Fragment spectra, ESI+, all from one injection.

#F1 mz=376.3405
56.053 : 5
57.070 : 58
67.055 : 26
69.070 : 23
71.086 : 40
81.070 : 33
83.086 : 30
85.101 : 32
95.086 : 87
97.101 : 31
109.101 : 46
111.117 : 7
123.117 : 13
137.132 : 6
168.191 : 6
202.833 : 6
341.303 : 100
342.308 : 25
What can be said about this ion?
[M+NH4]+ of C21H42O4. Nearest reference: MG 18:0; the fit is partial. Class: monoacylglycerol. tR 12.0 min.
Peaks: 341.303: C21H41O3+; 137.132: C10H17+; 123.117: C9H15+; 111.117: C8H15+; 109.101: C8H13+; 97.101: C7H13+; 95.086: C7H11+; 85.101: C6H13+; 83.086: C6H11+; 81.070: C6H9+; 71.086: C5H11+

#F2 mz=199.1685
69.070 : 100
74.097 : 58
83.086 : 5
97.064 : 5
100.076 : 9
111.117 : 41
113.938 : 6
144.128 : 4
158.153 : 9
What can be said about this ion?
Likely formula C12H22O2 ([M+H]+, ion C12H23O2+). tR 10.7 min.
Peaks: 111.117: C8H15+; 97.064: C6H9O+; 83.086: C6H11+; 69.070: C5H9+

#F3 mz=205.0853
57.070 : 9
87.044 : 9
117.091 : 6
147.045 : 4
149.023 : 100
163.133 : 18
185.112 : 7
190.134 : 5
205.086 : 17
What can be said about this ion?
The ion is C12H13O3+. tR 11.8 min.
Peaks: 205.086: C12H13O3+ precursor; 149.023: C8H5O3+; 147.045: C9H7O2+; 87.044: C4H7O2+; 57.070: C4H9+

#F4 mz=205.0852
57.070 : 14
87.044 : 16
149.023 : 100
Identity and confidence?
The ion is C12H13O3+. tR 11.6 min.
Peaks: 149.023: C8H5O3+; 87.044: C4H7O2+; 57.070: C4H9+

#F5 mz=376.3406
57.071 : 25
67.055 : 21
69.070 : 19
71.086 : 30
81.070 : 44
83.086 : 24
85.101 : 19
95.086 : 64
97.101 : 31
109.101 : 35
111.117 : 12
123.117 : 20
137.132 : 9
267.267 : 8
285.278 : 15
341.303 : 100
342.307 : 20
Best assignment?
C21H42O4, seen as [M+NH4]+: MG 18:0. Branching and the place of the chain on the backbone are not determined. Belongs to monoacylglycerol. tR 12.2 min.
Peaks: 341.303: C21H41O3+; 285.278: C18H37O2+; 267.267: C18H35O+; 137.132: C10H17+; 123.117: C9H15+; 111.117: C8H15+; 109.101: C8H13+; 97.101: C7H13+; 95.086: C7H11+; 85.101: C6H13+; 83.086: C6H11+; 81.070: C6H9+; 71.086: C5H11+

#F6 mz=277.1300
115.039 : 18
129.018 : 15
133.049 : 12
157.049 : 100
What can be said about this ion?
Not annotated. tR 10.9 min.

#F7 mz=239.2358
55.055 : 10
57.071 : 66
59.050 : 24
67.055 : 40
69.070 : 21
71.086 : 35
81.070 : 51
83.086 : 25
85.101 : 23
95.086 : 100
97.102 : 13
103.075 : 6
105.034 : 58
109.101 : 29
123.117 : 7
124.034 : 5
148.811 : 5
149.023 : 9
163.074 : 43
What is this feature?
The ion is C16H31O+. Class: Fatty Acyls. tR 11.5 min.
Peaks: 123.117: C9H15+; 109.101: C8H13+; 97.102: C7H13+; 95.086: C7H11+; 85.101: C6H13+; 83.086: C6H11+; 81.070: C6H9+; 71.086: C5H11+; 69.070: C5H9+; 67.055: C5H7+; 59.050: C3H7O+; 57.071: C4H9+; 55.055: C4H7+

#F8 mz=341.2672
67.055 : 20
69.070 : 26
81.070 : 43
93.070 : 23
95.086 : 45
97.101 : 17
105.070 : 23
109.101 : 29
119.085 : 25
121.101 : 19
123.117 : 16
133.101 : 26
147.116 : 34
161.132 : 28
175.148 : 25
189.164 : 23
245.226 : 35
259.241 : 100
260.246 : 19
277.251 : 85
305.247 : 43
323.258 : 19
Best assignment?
Likely formula C20H36O4 ([M+H]+, ion C20H37O4+). tR 11.0 min.
Peaks: 323.258: C20H35O3+; 305.247: C20H33O2+; 277.251: C19H33O+; 259.241: C19H31+; 245.226: C18H29+; 175.148: C13H19+; 161.132: C12H17+; 147.116: C11H15+; 133.101: C10H13+; 123.117: C9H15+; 121.101: C9H13+; 119.085: C9H11+; 109.101: C8H13+; 105.070: C8H9+; 97.101: C7H13+; 95.086: C7H11+; 93.070: C7H9+; 81.070: C6H9+; 69.070: C5H9+; 67.055: C5H7+

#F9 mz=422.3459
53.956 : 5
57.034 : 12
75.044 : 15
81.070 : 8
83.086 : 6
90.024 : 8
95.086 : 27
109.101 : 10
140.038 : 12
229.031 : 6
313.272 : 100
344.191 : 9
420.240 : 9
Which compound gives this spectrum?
Likely formula C22H44O6 ([M+NH4]+, ion C22H48NO6+). Class: Glycerolipids. tR 10.8 min.
Peaks: 313.272: C19H37O3+; 109.101: C8H13+; 95.086: C7H11+; 83.086: C6H11+; 81.070: C6H9+; 75.044: C3H7O2+; 57.034: C3H5O+
Candidates for C22H44O6 [M+NH4]+, with the chance of each: [3-(2,3-dihydroxypropoxy)-2-hydroxypropyl] hexadecanoate, CCCCCCCCCCCCCCCC(=O)OCC(O)COCC(O)CO: 0.17; CCCCCCCCCCCCCCCC(=O)OC(CO)COCC(O)CO (in silico): 0.06; CC(C)CCCCCCCCCCCCC(=O)OCC(O)COCC(O)CO: 0.06; not listed: 0.71

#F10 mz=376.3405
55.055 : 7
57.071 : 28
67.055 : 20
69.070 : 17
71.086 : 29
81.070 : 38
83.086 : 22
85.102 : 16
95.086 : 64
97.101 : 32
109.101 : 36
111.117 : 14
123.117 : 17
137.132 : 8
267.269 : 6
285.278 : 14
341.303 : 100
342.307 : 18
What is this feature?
C21H42O4, [M+NH4]+: MG 18:0 or an isomer (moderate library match). Branching and the place of the chain on the backbone are not determined. tR 12.6 min.
Peaks: 341.303: C21H41O3+; 285.278: C18H37O2+; 267.269: C18H35O+; 137.132: C10H17+; 123.117: C9H15+; 111.117: C8H15+; 109.101: C8H13+; 97.101: C7H13+; 95.086: C7H11+; 85.102: C6H13+; 83.086: C6H11+; 81.070: C6H9+; 71.086: C5H11+

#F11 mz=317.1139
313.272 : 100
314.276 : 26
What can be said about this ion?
Not annotated. tR 11.4 min.

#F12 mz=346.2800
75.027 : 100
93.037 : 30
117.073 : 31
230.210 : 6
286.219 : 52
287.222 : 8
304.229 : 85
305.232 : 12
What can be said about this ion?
No annotation. tR 11.3 min.

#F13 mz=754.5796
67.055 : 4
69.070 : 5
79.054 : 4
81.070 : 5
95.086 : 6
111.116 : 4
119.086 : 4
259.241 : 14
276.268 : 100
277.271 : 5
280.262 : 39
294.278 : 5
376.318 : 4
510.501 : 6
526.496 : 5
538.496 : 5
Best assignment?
Likely formula C43H79NO9 ([M+H]+, ion C43H80NO9+). tR 11.9 min.
Peaks: 526.496: C36H64NO+; 510.501: C36H64N+; 294.278: C19H36NO+; 280.262: C18H34NO+; 276.268: C19H34N+; 259.241: C19H31+; 119.086: C9H11+; 111.116: C8H15+; 95.086: C7H11+; 81.070: C6H9+; 79.054: C6H7+; 69.070: C5H9+; 67.055: C5H7+

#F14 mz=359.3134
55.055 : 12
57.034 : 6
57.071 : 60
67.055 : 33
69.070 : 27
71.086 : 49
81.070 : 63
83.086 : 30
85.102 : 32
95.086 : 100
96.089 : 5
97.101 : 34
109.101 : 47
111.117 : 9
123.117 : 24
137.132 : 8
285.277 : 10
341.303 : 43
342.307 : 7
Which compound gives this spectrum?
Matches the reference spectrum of MG 18:0: C21H42O4, ion [M+H]+. Branching and the place of the chain on the backbone are not determined. tR 12.4 min.
Peaks: 341.303: C21H41O3+; 285.277: C18H37O2+; 137.132: C10H17+; 123.117: C9H15+; 111.117: C8H15+; 109.101: C8H13+; 97.101: C7H13+; 95.086: C7H11+; 85.102: C6H13+; 83.086: C6H11+; 81.070: C6H9+; 71.086: C5H11+; 69.070: C5H9+; 67.055: C5H7+; 57.071: C4H9+; 57.034: C3H5O+; 55.055: C4H7+

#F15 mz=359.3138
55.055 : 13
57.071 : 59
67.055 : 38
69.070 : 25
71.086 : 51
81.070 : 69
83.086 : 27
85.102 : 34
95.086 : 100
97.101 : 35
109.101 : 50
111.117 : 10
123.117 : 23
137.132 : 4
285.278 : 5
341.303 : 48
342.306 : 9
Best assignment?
Lipid MG 18:0 (C21H42O4, [M+H]+), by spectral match. tR 12.6 min.
Peaks: 341.303: C21H41O3+; 285.278: C18H37O2+; 137.132: C10H17+; 123.117: C9H15+; 111.117: C8H15+; 109.101: C8H13+; 97.101: C7H13+; 95.086: C7H11+; 85.102: C6H13+; 83.086: C6H11+; 81.070: C6H9+; 71.086: C5H11+; 69.070: C5H9+; 67.055: C5H7+; 57.071: C4H9+; 55.055: C4H7+

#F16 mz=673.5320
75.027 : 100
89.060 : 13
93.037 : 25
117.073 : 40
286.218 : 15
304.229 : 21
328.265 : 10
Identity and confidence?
Unknown. tR 10.8 min.

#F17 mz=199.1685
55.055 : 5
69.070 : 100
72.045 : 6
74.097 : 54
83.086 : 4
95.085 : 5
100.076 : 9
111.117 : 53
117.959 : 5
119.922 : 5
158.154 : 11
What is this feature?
Likely formula C12H22O2 ([M+H]+, ion C12H23O2+). tR 10.9 min.
Peaks: 111.117: C8H15+; 95.085: C7H11+; 83.086: C6H11+; 69.070: C5H9+; 55.055: C4H7+

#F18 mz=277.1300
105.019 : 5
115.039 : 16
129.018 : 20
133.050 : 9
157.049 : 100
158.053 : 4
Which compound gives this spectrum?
No annotation. tR 11.9 min.

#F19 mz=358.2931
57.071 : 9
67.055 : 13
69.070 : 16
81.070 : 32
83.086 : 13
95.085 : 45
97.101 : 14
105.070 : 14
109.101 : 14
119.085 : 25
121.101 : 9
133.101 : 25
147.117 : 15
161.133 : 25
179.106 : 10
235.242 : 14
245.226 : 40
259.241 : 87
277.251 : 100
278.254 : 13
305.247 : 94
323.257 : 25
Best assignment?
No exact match. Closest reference: Nephrosteranic acid, CCCCCCCCCCCC1OC(=O)C(C)C1C(=O)O ([M+NH4]+ 316.2482), shifted by +42.0470 (+C3H6). Formula C20H36O4, [M+NH4]+. Treat the relationship as a lead only. tR 11.3 min.
Peaks: 323.257: C20H35O3+; 305.247: C20H33O2+; 277.251: C19H33O+; 259.241: C19H31+; 179.106: C11H15O2+; 161.133: C12H17+; 147.117: C11H15+; 133.101: C10H13+; 121.101: C9H13+; 119.085: C9H11+; 109.101: C8H13+; 105.070: C8H9+; 97.101: C7H13+; 95.085: C7H11+; 83.086: C6H11+; 81.070: C6H9+; 69.070: C5H9+; 67.055: C5H7+; 57.071: C4H9+

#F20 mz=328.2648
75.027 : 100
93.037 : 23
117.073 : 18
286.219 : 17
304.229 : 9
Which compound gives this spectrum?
Level 4: C19H37NOS | [M+H]+. tR 10.8 min.
Peaks: 286.219: C16H32NOS+; 117.073: C6H13S+; 93.037: C3H9OS+; 75.027: C3H7S+

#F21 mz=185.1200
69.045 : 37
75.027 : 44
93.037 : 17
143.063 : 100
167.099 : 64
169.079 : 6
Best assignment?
Not annotated. tR 11.0 min.

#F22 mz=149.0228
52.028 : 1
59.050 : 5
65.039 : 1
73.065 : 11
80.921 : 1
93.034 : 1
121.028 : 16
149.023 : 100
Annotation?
The ion is C8H5O3+. tR 12.3 min.
Peaks: 149.023: C8H5O3+ precursor; 121.028: C7H5O2+; 93.034: C6H5O+; 65.039: C5H5+

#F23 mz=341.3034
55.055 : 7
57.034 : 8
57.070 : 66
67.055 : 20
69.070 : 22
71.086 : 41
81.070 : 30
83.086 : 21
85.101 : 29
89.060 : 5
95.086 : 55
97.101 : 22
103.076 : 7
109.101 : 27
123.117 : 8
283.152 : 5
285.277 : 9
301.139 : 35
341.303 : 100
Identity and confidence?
The ion is C21H41O3+. tR 12.6 min.
Peaks: 341.303: C21H41O3+ precursor; 285.277: C18H37O2+; 123.117: C9H15+; 109.101: C8H13+; 103.076: C5H11O2+; 97.101: C7H13+; 95.086: C7H11+; 85.101: C6H13+; 83.086: C6H11+; 81.070: C6H9+; 71.086: C5H11+; 69.070: C5H9+; 67.055: C5H7+; 57.070: C4H9+; 57.034: C3H5O+; 55.055: C4H7+

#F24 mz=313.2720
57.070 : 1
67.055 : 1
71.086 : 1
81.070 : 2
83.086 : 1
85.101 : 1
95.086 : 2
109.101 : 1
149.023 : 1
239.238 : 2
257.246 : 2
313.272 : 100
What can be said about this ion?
The ion is C19H37O3+. Class: Glycerolipids. tR 11.3 min.
Peaks: 313.272: C19H37O3+ precursor; 257.246: C16H33O2+; 239.238: C16H31O+; 109.101: C8H13+; 95.086: C7H11+; 85.101: C6H13+; 83.086: C6H11+; 81.070: C6H9+; 71.086: C5H11+; 67.055: C5H7+; 57.070: C4H9+

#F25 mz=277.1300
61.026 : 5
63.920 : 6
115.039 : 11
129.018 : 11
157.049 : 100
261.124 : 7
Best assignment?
Not annotated. tR 12.3 min.

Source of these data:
Listed for the study as a whole: Bacteria, Fungi
MS platform: Q Exactive Plus
Study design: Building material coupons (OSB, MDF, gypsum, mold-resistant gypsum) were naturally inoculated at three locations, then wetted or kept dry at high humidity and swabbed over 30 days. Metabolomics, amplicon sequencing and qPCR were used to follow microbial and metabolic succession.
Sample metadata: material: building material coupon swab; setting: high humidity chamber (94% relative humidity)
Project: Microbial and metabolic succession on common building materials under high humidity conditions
Tags: metabolomics, built environment
